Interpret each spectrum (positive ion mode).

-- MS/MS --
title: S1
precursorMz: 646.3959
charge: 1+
(215.1283 100) (C11H19O4+)
(259.1561 25)
(347.2049 25) (C17H31O7+)
(611.3536 25)
(646.4035 23) (precursor)
(303.1818 19) (C15H27O6+)
(611.3796 11)
(391.2329 10)
(435.2652 9)
(523.3172 8)
Annotation: The ion is C29H60NO14+. Retention 16.1 min.

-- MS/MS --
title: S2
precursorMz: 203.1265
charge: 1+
(185.1168 100) (C10H17O3+ (loss of H2O))
(157.0473 56)
(125.0951 23) (C8H13O+ (loss of C2H6O3))
(149.1318 18)
(153.0905 12) (C9H13O2+ (loss of CH6O2))
(157.1217 12) (C9H17O2+ (loss of CH2O2))
(167.1402 12)
(157.0305 11)
(143.0836 9)
(115.0383 7) (C5H7O3+ (loss of C5H12O))
Annotation: C10H19O4+; most likely C10H18O4 as [M+H]+. No structure assigned. Retention 16.1 min.
Candidates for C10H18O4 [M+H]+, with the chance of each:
  COC(=O)CCCCCCCC(=O)O 0.34
  Sebacic acid, O=C(O)CCCCCCCCC(=O)O 0.06
  not listed 0.60

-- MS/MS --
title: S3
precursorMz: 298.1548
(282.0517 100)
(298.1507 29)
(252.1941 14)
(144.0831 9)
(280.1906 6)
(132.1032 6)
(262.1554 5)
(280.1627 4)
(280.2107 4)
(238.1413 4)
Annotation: Not annotated. Retention 16.1 min.

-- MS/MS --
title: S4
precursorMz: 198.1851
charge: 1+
(198.1851 100) (precursor)
(181.1579 16) (C12H21O+ (loss of NH3))
(163.1484 7) (C12H19+ (loss of H2O + NH3))
(83.0872 4)
(157.0205 4)
(114.0892 3)
(121.1016 3) (C9H13+ (loss of C3H11NO))
(125.0972 2) (C8H13O+ (loss of C4H11N))
(107.0837 2)
(95.0878 2)
Annotation: The ion is C12H24NO+. May be an in-source fragment. Retention 16.3 min.

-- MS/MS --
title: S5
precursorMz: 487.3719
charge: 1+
(226.1790 100) (C13H24NO2+)
(244.1907 16) (C13H26NO3+)
(208.1692 14) (C13H22NO+)
(180.1704 3)
(198.1929 1)
(198.1823 1)
(163.1512 1)
(227.1625 1)
Annotation: The ion is C26H51N2O6+. Retention 16.3 min.

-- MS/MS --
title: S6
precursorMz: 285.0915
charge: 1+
(239.0847 100) (C11H15N2O2S+ (loss of CH2O2))
(171.0212 27) (C6H7N2O2S+ (loss of C6H10O2))
(285.0953 15)
(183.0220 9) (C7H7N2O2S+ (loss of C5H10O2))
(153.9951 8) (C6H4NO2S+ (loss of C6H13NO2))
(267.0801 5) (C12H15N2O3S+ (loss of H2O))
(249.1519 4)
(249.1845 2)
(203.1747 1)
(221.1922 1)
Annotation: C12H17N2O4S+; most likely C12H16N2O4S as [M+H]+. No structure assigned. Retention 16.4 min.
Candidates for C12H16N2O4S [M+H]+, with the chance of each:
  CCC(C)C(NC(=O)c1cc(C(N)=O)cs1)C(=O)O 0.19
  3-methyl-2-[(2-nitrophenyl)sulfanylamino]pentanoic acid, CCC(C)C(NSc1ccccc1[N+](=O)[O-])C(=O)O 0.12
  not listed 0.69

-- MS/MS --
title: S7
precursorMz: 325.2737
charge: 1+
(289.2524 100) (C20H33O+ (loss of 2 H2O))
(271.2425 33) (C20H31+ (loss of 3 H2O))
(123.1173 25) (C9H15+)
(307.2622 23) (C20H35O2+ (loss of H2O))
(151.1124 10)
(147.1167 10) (C11H15+ (loss of C9H22O3))
(289.1759 10)
(133.1003 9) (C10H13+ (loss of C10H24O3))
(161.1319 9) (C12H17+ (loss of C8H20O3))
(215.1774 8)
Annotation: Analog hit: aphidicolin | CC1(CO)C(O)CCC2(C)C1CCC1CC3CC12CCC3(O)CO | [M+H-H2O]+ | delta +4.0313 | +H4. 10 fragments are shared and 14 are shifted. That gives C20H37O3+. The formula is firmer than the structure. Retention 16.4 min.

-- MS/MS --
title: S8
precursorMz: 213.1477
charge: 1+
(195.1378 100) (C12H19O2+ (loss of H2O))
(149.1318 53) (C11H17+ (loss of CH2O2 + H2O))
(159.1159 23) (C12H15+ (loss of 3 H2O))
(177.1271 22) (C12H17O+ (loss of 2 H2O))
(135.1152 15)
(133.1003 11) (C10H13+ (loss of C2H8O3))
(81.0713 11) (C6H9+ (loss of C6H12O3))
(93.0700 8) (C7H9+ (loss of C5H12O3))
(67.0558 5)
(95.0860 4) (C7H11+ (loss of C5H10O3))
Annotation: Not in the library, but it fragments like Loliolide (CC1(C)CC(O)CC2(C)OC(=O)C=C12) offset by +16.0313 = +CH4. (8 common, 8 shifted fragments) Formula C12H20O3, [M+H]+. Treat the relationship as a lead only. Retention 16.5 min.

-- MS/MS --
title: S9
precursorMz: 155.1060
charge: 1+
(109.1008 100) (C8H13+ (loss of CH2O2))
(155.1055 72) (precursor)
(67.0560 40)
(137.0943 17)
(119.0861 9) (C9H11+ (loss of 2 H2O))
(81.0695 8) (C6H9+ (loss of C3H6O2))
(83.0863 8) (C6H11+ (loss of C3H4O2))
(111.0817 6) (C7H11O+ (loss of C2H4O))
(95.0869 4) (C7H11+ (loss of C2H4O2))
(55.0576 4)
Annotation: C9H15O2+; most likely C9H14O2 as [M+H]+. No structure assigned. Retention 16.5 min.

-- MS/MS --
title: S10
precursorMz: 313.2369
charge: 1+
(277.2154 100) (C18H29O2+ (loss of 2 H2O))
(295.2256 75) (C18H31O3+ (loss of H2O))
(259.2038 13) (C18H27O+ (loss of 3 H2O))
(249.2186 9)
(149.1299 7)
(241.1924 5)
(195.1360 5)
(179.1409 4)
(151.1105 4) (C10H15O+ (loss of C8H18O3))
(155.1080 4) (C9H15O2+ (loss of C9H18O2))
Annotation: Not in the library, but it fragments like FA 18:2;O offset by +15.9949 = +O. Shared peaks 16, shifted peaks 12. Likely C18H32O4, observed as [M+H]+. Treat the relationship as a lead only. Retention 16.5 min.

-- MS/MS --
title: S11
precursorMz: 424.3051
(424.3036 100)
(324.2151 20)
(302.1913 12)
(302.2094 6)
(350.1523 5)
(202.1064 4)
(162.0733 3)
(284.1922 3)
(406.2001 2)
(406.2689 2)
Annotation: Unassigned. Retention 16.6 min.

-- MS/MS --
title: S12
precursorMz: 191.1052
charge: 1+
(191.1054 100) (precursor)
(173.0967 68) (C12H13O+ (loss of H2O))
(133.0652 42) (C9H9O+ (loss of C3H6O))
(145.1000 17) (C11H13+ (loss of CH2O2))
(131.0857 15) (C10H11+ (loss of C2H4O2))
(121.0629 13)
(144.9756 9)
(135.0845 6)
(71.0504 5) (C4H7O+ (loss of C8H8O))
(113.0578 4)
Annotation: C12H15O2+; most likely C12H14O2 as [M+H]+. No structure assigned. Retention 16.6 min.

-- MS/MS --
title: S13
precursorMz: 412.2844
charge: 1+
(412.2823 100) (precursor)
(337.2520 54) (C24H33O+ (loss of C2H5NO2))
(319.2407 19) (C24H31+ (loss of C2H7NO3))
(255.1733 4) (C18H23O+ (loss of C8H15NO2))
(158.0796 4)
(309.2616 4)
(225.1619 3) (C17H21+ (loss of C9H17NO3))
(209.1384 3)
(213.1608 3)
(227.1461 3)
Annotation: The ion is C26H38NO3+. May be an in-source fragment. Retention 16.6 min.

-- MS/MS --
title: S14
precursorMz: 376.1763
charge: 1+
(359.1484 100) (C20H23O6+ (loss of NH3))
(91.0548 60) (C7H7+)
(147.0678 58)
(253.1064 34) (C13H17O5+ (loss of C7H9NO))
(129.0531 19)
(127.0397 18) (C6H7O3+)
(235.1032 17)
(69.0361 15)
(107.0462 13)
(360.0532 12)
Annotation: The ion is C20H26NO6+. Retention 16.7 min.

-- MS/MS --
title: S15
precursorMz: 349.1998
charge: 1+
(349.1985 100) (precursor)
(303.1981 67) (C19H27O3+ (loss of CH2O2))
(257.1888 48) (C18H25O+ (loss of C2H4O4))
(331.1904 34) (C20H27O4+ (loss of H2O))
(285.1848 16) (C19H25O2+ (loss of CH2O2 + H2O))
(313.1739 6)
(261.1404 4)
(289.0963 4)
(261.1579 3)
(261.1859 3) (C17H25O2+ (loss of C3H4O3))
Annotation: C20H29O5+; most likely C20H28O5 as [M+H]+. No structure assigned. Retention 16.7 min.
Candidates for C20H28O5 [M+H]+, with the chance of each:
  Gibberellin A53, C=C1CC23CC1(O)CCC2C1(C)CCCC(C)(C(=O)O)C1C3C(=O)O 0.14
  C=C1C(=O)OC23CCC4C(C)(C(=O)O)CCCC4(C)C2CCC1(O)C3 0.09
  not listed 0.77

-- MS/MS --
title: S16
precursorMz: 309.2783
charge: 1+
(291.2708 100) (C20H35O+ (loss of H2O))
(291.1967 47)
(273.2593 40) (C20H33+ (loss of 2 H2O))
(309.2740 29)
(137.1319 26) (C10H17+ (loss of C10H20O2))
(217.1994 23)
(123.1165 22) (C9H15+ (loss of C11H22O2))
(149.1323 21) (C11H17+ (loss of C9H20O2))
(161.1312 17) (C12H17+ (loss of C8H20O2))
(191.1821 16)
Annotation: The ion is C20H37O2+. Retention 16.9 min.

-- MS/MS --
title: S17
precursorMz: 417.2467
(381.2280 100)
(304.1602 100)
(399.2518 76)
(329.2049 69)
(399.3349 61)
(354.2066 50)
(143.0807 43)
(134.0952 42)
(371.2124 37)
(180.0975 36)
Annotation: No annotation. Retention 16.9 min.

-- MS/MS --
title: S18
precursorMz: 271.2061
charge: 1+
(271.2057 100) (precursor)
(253.1932 32) (C19H25+ (loss of H2O))
(213.1659 8)
(229.2122 5)
(159.1151 5)
(229.2314 4)
(225.1451 4)
(211.1502 4)
(171.1166 3) (C13H15+ (loss of C6H12O))
(225.1597 3)
Annotation: The ion is C19H27O+. Retention 17.0 min.
Candidates, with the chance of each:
  Androsta-3,5-dien-17-one, CC12CCC3C(CC=C4C=CCCC43C)C1CCC2=O as [M+H]+ 0.08
  CC1=CC2=CCC3C(CCC4(C)C(=O)CCC34)C2CC1 as [M+H]+ 0.05
  Dehydroepiandrosterone, CC12CCC3C(CC=C4CC(O)CCC43C)C1CCC2=O as [M+H-H2O]+ 0.04
  not listed 0.83

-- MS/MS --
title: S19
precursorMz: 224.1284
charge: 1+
(224.1286 100) (precursor)
(178.1226 98) (C11H16NO+ (loss of CH2O2))
(208.0322 64)
(136.1130 55) (C9H14N+ (loss of C3H4O3))
(196.1326 48) (C11H18NO2+ (loss of CO))
(182.1174 46) (C10H16NO2+ (loss of C2H2O))
(182.9603 45)
(206.1148 25)
(141.9364 12)
(206.1309 9)
Annotation: The ion is C12H18NO3+. Retention 17.0 min.

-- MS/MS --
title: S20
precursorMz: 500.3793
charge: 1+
(175.1330 100) (C9H19O3+)
(117.0905 82) (C6H13O2+)
(233.1730 76) (C12H25O4+)
(483.3407 51)
(59.0510 37)
(483.3575 32)
(130.0865 30)
(483.3898 24)
(291.2144 20)
(482.2593 13)
Annotation: The ion is C24H54NO9+. Retention 17.0 min.

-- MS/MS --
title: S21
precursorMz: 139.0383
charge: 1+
(139.0388 100) (precursor)
(121.0277 14) (C7H5O2+ (loss of H2O))
(95.0497 12) (C6H7O+ (loss of CO2))
(83.0922 3)
(93.0949 3)
(83.0505 1) (C5H7O+ (loss of C2O2))
(81.0324 1) (C5H5O+ (loss of C2H2O2))
(69.0693 1)
(55.0562 1)
(97.1028 1)
Annotation: C7H7O3+; most likely C7H6O3 as [M+H]+. No structure assigned. Retention 17.1 min.
Candidates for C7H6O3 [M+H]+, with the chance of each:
  4-Hydroxybenzoic acid, O=C(O)c1ccc(O)cc1 0.25
  3-oxocyclohexa-1,4-diene-1-carboxylic acid, O=C1C=CCC(C(=O)O)=C1 0.12
  Salicylic acid, O=C(O)c1ccccc1O 0.09
  not listed 0.54

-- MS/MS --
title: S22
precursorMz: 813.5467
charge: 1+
(353.2468 100) (C24H33O2+)
(371.2569 39) (C24H35O3+)
(335.2351 34) (C24H31O+)
(389.2700 33) (C24H37O4+)
(271.1684 13) (C18H23O2+)
(317.2274 10) (C24H29+)
(245.1485 5)
(253.1576 4)
(285.1836 4)
(235.1464 3)
Annotation: The ion is C48H77O10+. Retention 17.1 min.

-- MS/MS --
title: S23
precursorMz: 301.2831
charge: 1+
(240.2314 100) (C15H30NO+ (loss of C2H7NO))
(301.2841 49) (precursor)
(241.0873 5)
(259.0927 4)
(288.2882 3)
(283.2361 3)
(283.2558 2)
(168.0061 1)
(265.1779 1)
(283.1946 1)
Annotation: C17H37N2O2+; most likely C17H36N2O2 as [M+H]+. No structure assigned. Retention 17.3 min.
Candidates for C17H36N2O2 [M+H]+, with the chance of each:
  lauramidopropyl dimethylamine oxide, CCCCCCCCCCCC(=O)NCCC[N+](C)(C)[O-] 0.30
  N-[3-(2-hydroxyethylamino)propyl]dodecanamide, CCCCCCCCCCCC(=O)NCCCNCCO 0.04
  N-[2-(2-hydroxyethylamino)ethyl]tridecanamide, CCCCCCCCCCCCC(=O)NCCNCCO 0.04
  not listed 0.62

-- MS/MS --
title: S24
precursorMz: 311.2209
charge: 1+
(293.2114 100) (C18H29O3+ (loss of H2O))
(311.2177 31)
(275.2019 21) (C18H27O2+ (loss of 2 H2O))
(155.1041 5)
(195.1407 4)
(247.2033 4)
(139.1122 4) (C9H15O+ (loss of C9H16O3))
(151.1118 4)
(99.0801 4)
(177.1291 4)
Annotation: C18H31O4+; most likely C18H30O4 as [M+H]+. No structure assigned. Retention 17.3 min.

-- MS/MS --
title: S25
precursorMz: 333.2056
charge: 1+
(333.2033 100) (precursor)
(269.1877 51) (C19H25O+ (loss of CH2O2 + H2O))
(287.1984 40) (C19H27O2+ (loss of CH2O2))
(315.1979 24) (C20H27O3+ (loss of H2O))
(279.2263 21)
(257.1887 20) (C18H25O+ (loss of C2H4O3))
(199.1478 17) (C15H19+ (loss of C5H10O4))
(173.1340 10) (C13H17+ (loss of C7H12O4))
(279.2485 9)
(315.0848 9)
Annotation: C20H29O4+; most likely C20H28O4 as [M+H]+. No structure assigned. Retention 17.4 min.

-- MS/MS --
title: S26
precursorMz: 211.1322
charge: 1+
(211.1337 100) (precursor)
(193.1229 73) (C12H17O2+ (loss of H2O))
(175.1122 13) (C12H15O+ (loss of 2 H2O))
(147.1169 6) (C11H15+ (loss of CH2O2 + H2O))
(157.1027 6)
(81.0356 6)
(111.0805 4) (C7H11O+ (loss of C5H8O2))
(165.1253 3)
(133.1027 2)
(119.0855 2)
Annotation: C12H19O3+; most likely C12H18O3 as [M+H]+. No structure assigned. Retention 17.4 min.
Candidates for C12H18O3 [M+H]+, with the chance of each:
  2-furan-octanoic acid, O=C(O)CCCCCCCc1ccco1 0.11
  not listed 0.89

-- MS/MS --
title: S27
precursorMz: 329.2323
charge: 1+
(293.2113 100) (C18H29O3+ (loss of 2 H2O))
(211.1336 65) (C12H19O3+ (loss of C6H14O2))
(193.1212 29)
(311.2218 24) (C18H31O4+ (loss of H2O))
(275.2027 13) (C18H27O2+ (loss of 3 H2O))
(171.1026 8) (C9H15O3+ (loss of C9H18O2))
(163.1115 7) (C11H15O+ (loss of C7H18O4))
(195.1392 6) (C12H19O2+ (loss of C6H14O3))
(223.1300 4)
(257.1888 4)
Annotation: C18H33O5+; most likely C18H32O5 as [M+H]+. No structure assigned. Retention 17.4 min.

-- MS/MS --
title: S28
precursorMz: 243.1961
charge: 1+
(183.1732 100) (C12H23O+ (loss of C2H4O2))
(165.1627 29) (C12H21+ (loss of C2H6O3))
(169.1579 8)
(225.1844 8) (C14H25O2+ (loss of H2O))
(95.0862 8) (C7H11+ (loss of C7H16O3))
(109.1014 8) (C8H13+ (loss of C6H14O3))
(207.1751 5) (C14H23O+ (loss of 2 H2O))
(189.1625 5) (C14H21+ (loss of 3 H2O))
(123.1164 3) (C9H15+ (loss of C5H12O3))
(151.1472 3)
Annotation: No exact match. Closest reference: 3-hydroxy-8-undecenoic acid, CCC=CCCCCC(O)CC(=O)O ([M+H]+ 201.1485), shifted by +42.0470 (+C3H6). (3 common, 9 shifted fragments) Formula C14H26O3, [M+H]+. Most simply C3H6 more (longer chain), position undetermined. Treat the relationship as a lead only. Retention 17.5 min.

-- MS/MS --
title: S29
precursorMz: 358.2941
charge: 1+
(322.2743 100) (C20H36NO2+ (loss of 2 H2O))
(340.2843 49) (C20H38NO3+ (loss of H2O))
(358.2976 19) (precursor)
(323.2604 9) (C20H35O3+ (loss of H2O + NH3))
(279.2290 4)
(240.1958 4)
(228.1984 4)
(62.0617 3)
(242.2122 3)
(312.1478 3)
Annotation: The ion is C20H40NO4+. Retention 17.5 min.

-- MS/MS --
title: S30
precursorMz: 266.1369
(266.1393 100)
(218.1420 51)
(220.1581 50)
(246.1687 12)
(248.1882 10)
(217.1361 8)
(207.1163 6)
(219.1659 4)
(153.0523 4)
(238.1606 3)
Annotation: No annotation. Retention 17.6 min.

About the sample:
Instrument: TripleTOF 5600
Run type: pooled QC
Method: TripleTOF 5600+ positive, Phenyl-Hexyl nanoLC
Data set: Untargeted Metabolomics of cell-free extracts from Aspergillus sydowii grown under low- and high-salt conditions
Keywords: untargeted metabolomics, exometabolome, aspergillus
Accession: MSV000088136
